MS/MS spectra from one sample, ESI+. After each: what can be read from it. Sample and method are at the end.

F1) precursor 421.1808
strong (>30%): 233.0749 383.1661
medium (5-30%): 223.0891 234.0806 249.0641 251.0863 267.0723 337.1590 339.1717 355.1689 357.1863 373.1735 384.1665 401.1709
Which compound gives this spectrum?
Unassigned. Eluted at 4.1 min.

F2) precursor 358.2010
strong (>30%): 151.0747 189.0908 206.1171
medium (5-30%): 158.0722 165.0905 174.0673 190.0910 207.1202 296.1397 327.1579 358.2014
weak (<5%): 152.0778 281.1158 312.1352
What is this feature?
C21H27NO4, seen as [M+H]+. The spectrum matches Laudanosine, COc1ccc(CC2c3cc(OC)c(OC)cc3CCN2C)cc1OC (MSI level 2). Class: Isoquinolines and derivatives. Eluted at 4.0 min.
Peak assignments: 358.2014 precursor; 327.1579 C20H23O4+ (CH5N lost); 281.1158 C18H17O3+ (C3H11NO lost); 206.1171 C12H16NO2+ (piece *C1c2cc(OC)c(OC)cc2CCN1C); 189.0908 C12H13O2+; 165.0905 C10H13O2+; 151.0747 C9H11O2+ (piece *Cc1ccc(OC)c(OC)c1)

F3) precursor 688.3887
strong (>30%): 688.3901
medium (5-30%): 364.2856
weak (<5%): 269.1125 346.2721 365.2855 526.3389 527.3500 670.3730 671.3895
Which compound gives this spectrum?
Unassigned. Eluted at 4.0 min.

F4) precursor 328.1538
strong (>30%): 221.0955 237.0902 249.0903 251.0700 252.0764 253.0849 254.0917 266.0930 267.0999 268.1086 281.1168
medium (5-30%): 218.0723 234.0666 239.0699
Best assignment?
The ion is C19H22NO4+. Eluted at 3.8 min.
Peak assignments: 281.1168 C18H17O3+ (CH5NO lost); 268.1086 C17H16O3+•; 267.0999 C17H15O3+ (C2H7NO lost); 266.0930 C17H14O3+•; 254.0917 C16H14O3+•; 253.0849 C16H13O3+ (C3H9NO lost); 252.0764 C16H12O3+•; 251.0700 C16H11O3+ (C3H11NO lost); 249.0903 C17H13O2+ (C2H9NO2 lost); 239.0699 C15H11O3+ (C4H11NO lost); 237.0902 C16H13O2+ (C3H9NO2 lost); 234.0666 C16H10O2+•; 221.0955 C16H13O+; 218.0723 C16H10O+•

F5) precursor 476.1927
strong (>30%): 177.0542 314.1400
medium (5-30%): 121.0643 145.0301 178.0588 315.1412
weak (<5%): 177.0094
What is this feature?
The ion is C24H30NO9+. Likely class: Organooxygen compounds. Eluted at 3.8 min.
Peak assignments: 177.0542 C10H9O3+; 121.0643 C8H9O+

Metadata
Source given for the study: food metagenome
Acquired on: maXis
Preparation in this study: Global FoodOmics ethanol extraction; C18 reversed-phase UHPLC; Bruker maXis Impact QTOF, positive polarity data-dependent LC-MS/MS.
This injection: method: C18 RP-UHPLC, positive mode, Bruker maXis Impact; material: poppy seeds; extract: ethanol; food type: Poppy_seeds; setting: food
Dataset: GFOP - Food subset - Ion Identity Networking
